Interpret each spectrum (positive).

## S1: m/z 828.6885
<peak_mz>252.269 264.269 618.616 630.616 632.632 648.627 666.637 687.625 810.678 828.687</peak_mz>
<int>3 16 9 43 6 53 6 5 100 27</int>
<assignment>"" "C18H34N+" "C41H80NO2+" "C42H80NO2+" "C42H82NO2+" "C42H82NO3+" "C42H84NO4+" "C45H83O4+" "C48H92NO8+ (loss of H2O)" "C48H94NO9+ (precursor)"</assignment>
Interpretation: Likely formula C48H93NO9 ([M+H]+, ion C48H94NO9+). (p = 1.00). RT = 499 s

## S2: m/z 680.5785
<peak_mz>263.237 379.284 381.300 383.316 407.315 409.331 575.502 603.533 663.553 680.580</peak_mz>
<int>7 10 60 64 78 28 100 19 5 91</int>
<assignment>"C18H31O+" "C23H39O4+" "C23H41O4+" "C23H43O4+" "C25H43O4+" "C25H45O4+" "C37H67O4+" "C39H71O4+ (loss of C2H7NO2)" "C41H75O6+ (loss of NH3)" "C41H78NO6+ (precursor)"</assignment>
Interpretation: Likely formula C41H74O6 ([M+NH4]+, ion C41H78NO6+). Class: Glycerolipids. (p = 0.99). RT = 513 s

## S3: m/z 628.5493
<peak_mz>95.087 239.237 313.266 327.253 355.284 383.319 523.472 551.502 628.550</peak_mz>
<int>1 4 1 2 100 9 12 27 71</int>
<assignment>"" "C16H31O+" "" "" "C21H39O4+" "" "C33H63O4+" "C35H67O4+ (loss of C2H7NO2)" "C37H74NO6+ (precursor)"</assignment>
Interpretation: Likely formula C37H70O6 ([M+NH4]+, ion C37H74NO6+). (p = 0.99). RT = 505 s

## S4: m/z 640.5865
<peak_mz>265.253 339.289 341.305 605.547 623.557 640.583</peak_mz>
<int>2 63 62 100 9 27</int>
<assignment>"" "C21H39O3+" "C21H41O3+" "" "" "C39H78NO5+ (precursor)"</assignment>
Interpretation: Level 3: DG 18:0_18:1 | C39H74O5 | [M+NH4]+. Chain lengths come from the fragments; sn-positions and double-bond positions are open. RT = 510 s

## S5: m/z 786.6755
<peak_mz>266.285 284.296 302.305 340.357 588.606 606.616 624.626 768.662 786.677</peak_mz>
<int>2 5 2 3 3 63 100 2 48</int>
<assignment>"C18H36N+" "C18H38NO+" "C18H40NO2+" "C22H46NO+" "" "C40H80NO2+" "C40H82NO3+" "" "C46H92NO8+ (precursor)"</assignment>
Interpretation: [M+H]+ of C46H91NO8. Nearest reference: HexCer 40:0;O2; the fit is partial. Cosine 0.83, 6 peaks. RT = 488 s

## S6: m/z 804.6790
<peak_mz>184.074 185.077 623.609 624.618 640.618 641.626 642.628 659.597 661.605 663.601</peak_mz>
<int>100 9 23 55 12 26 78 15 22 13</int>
<assignment>"C5H15NO4P+" "" "C44H79O+" "" "" "C44H81O2+" "" "C43H79O4+" "" ""</assignment>
Interpretation: Lipid: PC O-38:0 (C46H94NO7P, [M+H]+). Sum composition; the individual chains are not resolved. RT = 481 s

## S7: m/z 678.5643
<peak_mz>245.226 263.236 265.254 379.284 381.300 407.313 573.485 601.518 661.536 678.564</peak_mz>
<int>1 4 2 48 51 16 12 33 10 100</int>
<assignment>"" "C18H31O+" "" "C23H39O4+" "C23H41O4+" "" "C37H65O4+" "C39H69O4+ (loss of C2H7NO2)" "C41H73O6+ (loss of NH3)" "C41H76NO6+ (precursor)"</assignment>
Interpretation: Best ion formula, uncertain: C41H76NO6+. RT = 491 s

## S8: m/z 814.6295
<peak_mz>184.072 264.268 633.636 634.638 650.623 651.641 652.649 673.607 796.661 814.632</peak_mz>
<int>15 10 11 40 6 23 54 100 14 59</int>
<assignment>"C5H15NO4P+" "C18H34N+" "" "" "C45H80NO+" "" "" "" "" "C46H89NO8P+ (precursor)"</assignment>
Interpretation: Ion formula C46H89NO8P+; adduct and structure open. Class: Glycerophospholipids. (p = 0.92). RT = 493 s

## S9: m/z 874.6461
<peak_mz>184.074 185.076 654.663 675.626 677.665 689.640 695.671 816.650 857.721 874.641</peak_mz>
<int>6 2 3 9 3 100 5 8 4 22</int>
<assignment>"" "" "" "C44H83O4+" "" "" "" "C46H91NO8P+ (loss of C2H2O2)" "" ""</assignment>
Interpretation: Level 3: PS 42:1 | C48H92NO10P | [M+H]+. RT = 515 s

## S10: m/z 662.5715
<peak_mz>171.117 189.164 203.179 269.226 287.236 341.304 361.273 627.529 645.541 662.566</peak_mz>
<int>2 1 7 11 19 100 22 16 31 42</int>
<assignment>"" "" "C15H23+" "C20H29+" "C20H31O+" "C21H41O3+" "C23H37O3+" "" "" "C41H76NO5+ (precursor)"</assignment>
Interpretation: Head-group and chain ions give diacylglycerol: DG 18:0_20:4, C41H72O5, [M+NH4]+. Double-bond positions are not determined. RT = 485 s

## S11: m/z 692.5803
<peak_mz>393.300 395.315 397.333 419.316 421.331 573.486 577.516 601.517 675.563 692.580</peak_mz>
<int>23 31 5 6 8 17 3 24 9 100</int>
<assignment>"C24H41O4+" "C24H43O4+" "C24H45O4+" "C26H43O4+" "C26H45O4+" "C37H65O4+" "C37H69O4+" "C39H69O4+ (loss of C3H9NO2)" "" "C42H78NO6+ (precursor)"</assignment>
Interpretation: Best ion formula, uncertain: C42H78NO6+. RT = 508 s

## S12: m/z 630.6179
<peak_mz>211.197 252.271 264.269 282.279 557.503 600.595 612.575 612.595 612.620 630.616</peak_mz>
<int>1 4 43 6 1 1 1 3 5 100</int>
<assignment>"" "C17H34N+" "C18H34N+" "C18H36NO+" "" "" "" "" "" "C42H80NO2+ (precursor)"</assignment>
Interpretation: Ion formula C42H80NO2+; adduct and structure open. Class: Sphingolipids. (p = 1.00). RT = 513 s

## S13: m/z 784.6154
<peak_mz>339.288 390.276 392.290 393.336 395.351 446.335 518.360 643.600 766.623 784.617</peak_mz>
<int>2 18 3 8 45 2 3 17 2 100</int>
<assignment>"" "C20H41NO4P+" "" "C25H45O3+" "C25H47O3+" "" "C27H53NO6P+" "C43H79O3+" "" "C45H87NO7P+ (precursor)"</assignment>
Interpretation: Likely formula C45H86NO7P ([M+H]+, ion C45H87NO7P+). Class: Glycerophospholipids. (p = 0.99). RT = 495 s

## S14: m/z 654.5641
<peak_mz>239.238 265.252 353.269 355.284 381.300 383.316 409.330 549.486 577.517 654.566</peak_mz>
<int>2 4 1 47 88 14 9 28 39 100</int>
<assignment>"" "C18H33O+" "" "C21H39O4+" "C23H41O4+" "C23H43O4+" "C25H45O4+" "C35H65O4+" "C37H69O4+ (loss of C2H7NO2)" "C39H76NO6+ (precursor)"</assignment>
Interpretation: Likely formula C39H72O6 ([M+NH4]+, ion C39H76NO6+). Class: Glycerolipids. (p = 0.98). RT = 508 s

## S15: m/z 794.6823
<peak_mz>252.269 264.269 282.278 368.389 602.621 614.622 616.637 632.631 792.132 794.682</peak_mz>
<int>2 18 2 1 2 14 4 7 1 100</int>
<assignment>"C17H34N+" "C18H34N+" "C18H36NO+" "C24H50NO+" "C41H80NO+" "C42H80NO+" "C42H82NO+" "C42H82NO2+" "" "C48H92NO7+ (precursor)"</assignment>
Interpretation: Likely formula C48H93NO8 ([M+H-H2O]+, ion C48H92NO7+). (p = 0.99). RT = 504 s

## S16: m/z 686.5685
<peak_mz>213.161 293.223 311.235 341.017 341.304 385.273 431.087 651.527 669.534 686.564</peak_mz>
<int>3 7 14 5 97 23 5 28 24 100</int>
<assignment>"" "" "" "" "C21H41O3+" "C25H37O3+" "" "" "" ""</assignment>
Interpretation: Formula only (level 4): ion C43H76NO5+; adduct uncertain. RT = 486 s

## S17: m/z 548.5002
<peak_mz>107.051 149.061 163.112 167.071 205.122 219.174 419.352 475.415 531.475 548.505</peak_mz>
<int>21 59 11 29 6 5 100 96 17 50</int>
<assignment>"" "C9H9O2+" "C11H15O+" "C9H11O3+" "C13H17O2+" "C15H23O+" "C27H47O3+" "C31H55O3+ (loss of C4H11N)" "C35H63O3+ (loss of NH3)" "C35H66NO3+ (precursor)"</assignment>
Interpretation: Ion formula C35H66NO3+; adduct and structure open. Class: Fatty Acyls. (p = 1.00). RT = 492 s

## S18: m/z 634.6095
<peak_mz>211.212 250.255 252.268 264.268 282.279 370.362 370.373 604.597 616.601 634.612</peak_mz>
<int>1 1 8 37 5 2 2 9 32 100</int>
<assignment>"" "" "C17H34N+" "C18H34N+" "C18H36NO+" "" "" "" "C41H78NO2+ (loss of H2O)" "C41H80NO3+ (precursor)"</assignment>
Interpretation: Level 3: Cer 18:1;O2/23:1 | C41H79NO3 | [M+H]+. RT = 482 s

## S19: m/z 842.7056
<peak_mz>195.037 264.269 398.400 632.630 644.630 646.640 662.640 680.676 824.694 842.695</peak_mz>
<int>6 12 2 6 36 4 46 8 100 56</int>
<assignment>"" "C18H34N+" "" "" "C47H80+•" "" "C47H82O+•" "" "C49H94NO8+ (loss of H2O)" ""</assignment>
Interpretation: Likely formula C49H95NO9 ([M+H]+, ion C49H96NO9+). (p = 0.98). RT = 511 s

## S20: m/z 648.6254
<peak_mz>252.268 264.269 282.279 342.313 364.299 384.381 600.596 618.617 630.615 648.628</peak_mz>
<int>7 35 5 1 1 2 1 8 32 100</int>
<assignment>"C17H34N+" "C18H34N+" "C18H36NO+" "" "" "C24H50NO2+" "" "C41H80NO2+ (loss of CH2O)" "C42H80NO2+ (loss of H2O)" "C42H82NO3+ (precursor)"</assignment>
Interpretation: Cer 18:1;O2/24:1, C42H81NO3, [M+H]+; ceramide by its class-specific fragments. Double-bond positions are not determined. RT = 498 s

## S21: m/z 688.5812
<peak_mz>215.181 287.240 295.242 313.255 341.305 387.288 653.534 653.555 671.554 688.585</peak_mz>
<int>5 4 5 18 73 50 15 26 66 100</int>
<assignment>"" "" "C22H31+" "" "C21H41O3+" "C25H39O3+" "" "C43H73O4+ (loss of H2O + NH3)" "" "C43H78NO5+ (precursor)"</assignment>
Interpretation: Ion formula C43H78NO5+; adduct and structure open. (p = 1.00). RT = 493 s

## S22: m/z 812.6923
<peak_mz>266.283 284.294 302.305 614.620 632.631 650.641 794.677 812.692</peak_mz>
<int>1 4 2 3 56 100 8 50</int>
<assignment>"" "C18H38NO+" "" "" "C42H82NO2+" "C42H84NO3+" "" "C48H94NO8+ (precursor)"</assignment>
Interpretation: Likely formula C48H93NO8 ([M+H]+, ion C48H94NO8+). Class: Sphingolipids. (p = 0.98). RT = 488 s

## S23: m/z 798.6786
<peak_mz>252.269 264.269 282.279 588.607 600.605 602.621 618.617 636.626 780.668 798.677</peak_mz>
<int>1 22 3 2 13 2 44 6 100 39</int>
<assignment>"" "C18H34N+" "" "" "C41H78NO+" "" "C41H80NO2+" "C41H82NO3+" "C47H90NO7+ (loss of H2O)" "C47H92NO8+ (precursor)"</assignment>
Interpretation: Likely formula C47H91NO8 ([M+H]+, ion C47H92NO8+). (p = 1.00). RT = 493 s

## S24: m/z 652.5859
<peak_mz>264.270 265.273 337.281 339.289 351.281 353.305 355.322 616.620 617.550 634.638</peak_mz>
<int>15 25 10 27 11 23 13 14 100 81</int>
<assignment>"C18H34N+" "" "" "C21H39O3+" "" "C22H41O3+" "C22H43O3+" "" "C40H73O4+ (loss of H2O + NH3)" ""</assignment>
Interpretation: Fragments are those of a diacylglycerol. Mass fits DG 37:2, C40H74O5, as [M+NH4]+. RT = 503 s

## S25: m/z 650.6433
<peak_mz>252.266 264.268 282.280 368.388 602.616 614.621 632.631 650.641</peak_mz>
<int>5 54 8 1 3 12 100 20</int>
<assignment>"" "C18H34N+" "C18H36NO+" "" "" "C42H80NO+ (loss of 2 H2O)" "C42H82NO2+ (loss of H2O)" "C42H84NO3+ (precursor)"</assignment>
Interpretation: Head-group and chain ions give ceramide: Cer 18:1;O2/24:0, C42H83NO3, [M+H]+. Double-bond positions are not determined. RT = 505 s

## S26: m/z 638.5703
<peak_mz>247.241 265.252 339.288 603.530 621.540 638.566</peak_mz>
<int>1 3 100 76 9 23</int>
<assignment>"" "" "C21H39O3+" "" "" "C39H76NO5+ (precursor)"</assignment>
Interpretation: Fragments are those of a diacylglycerol. Mass fits DG 18:1_18:1, C39H72O5, as [M+NH4]+. RT = 485 s

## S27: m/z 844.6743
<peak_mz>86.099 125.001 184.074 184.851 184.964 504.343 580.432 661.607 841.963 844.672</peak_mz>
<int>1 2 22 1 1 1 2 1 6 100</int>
<assignment>"" "" "C5H15NO4P+" "" "" "" "C30H63NO7P+" "" "" "C48H95NO8P+ (precursor)"</assignment>
Interpretation: Fragments are those of a phosphatidylcholine. Mass fits PC 40:1, C48H94NO8P, as [M+H]+. Only the total of carbons and double bonds is known. RT = 494 s

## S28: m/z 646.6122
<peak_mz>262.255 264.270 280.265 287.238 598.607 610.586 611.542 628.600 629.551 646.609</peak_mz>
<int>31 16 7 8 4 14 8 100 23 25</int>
<assignment>"C18H32N+" "C18H34N+" "C18H34NO+" "C20H31O+" "" "" "" "C42H78NO2+ (loss of H2O)" "" "C42H80NO3+ (precursor)"</assignment>
Interpretation: Likely formula C42H79NO3 ([M+H]+, ion C42H80NO3+). Class: Sphingolipids. (p = 0.96). RT = 492 s

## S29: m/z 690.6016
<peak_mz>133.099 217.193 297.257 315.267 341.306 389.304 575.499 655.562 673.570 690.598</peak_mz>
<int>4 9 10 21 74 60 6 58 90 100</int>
<assignment>"" "" "C22H33+" "C22H35O+" "C21H41O3+" "C25H41O3+" "" "" "" "C43H80NO5+ (precursor)"</assignment>
Interpretation: DG 18:0_22:4, C43H76O5, [M+NH4]+; diacylglycerol by its class-specific fragments. Double-bond positions are not determined. RT = 511 s

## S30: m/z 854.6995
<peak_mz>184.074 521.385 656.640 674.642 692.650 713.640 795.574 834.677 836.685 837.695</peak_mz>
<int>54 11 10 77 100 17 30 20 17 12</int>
<assignment>"C5H15NO4P+" "" "" "" "" "" "" "" "C50H95NO6P+ (loss of H2O)" "C50H96NO6P+•"</assignment>
Interpretation: Lipid: PC O-42:3 (C50H96NO7P, [M+H]+). Only the total of carbons and double bonds is known. RT = 489 s

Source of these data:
Organism: Mus musculus
Method: positive ion mode
Genotype: db/db diabetic
Health: diabetic
Material: Sciatic Nerve
Project: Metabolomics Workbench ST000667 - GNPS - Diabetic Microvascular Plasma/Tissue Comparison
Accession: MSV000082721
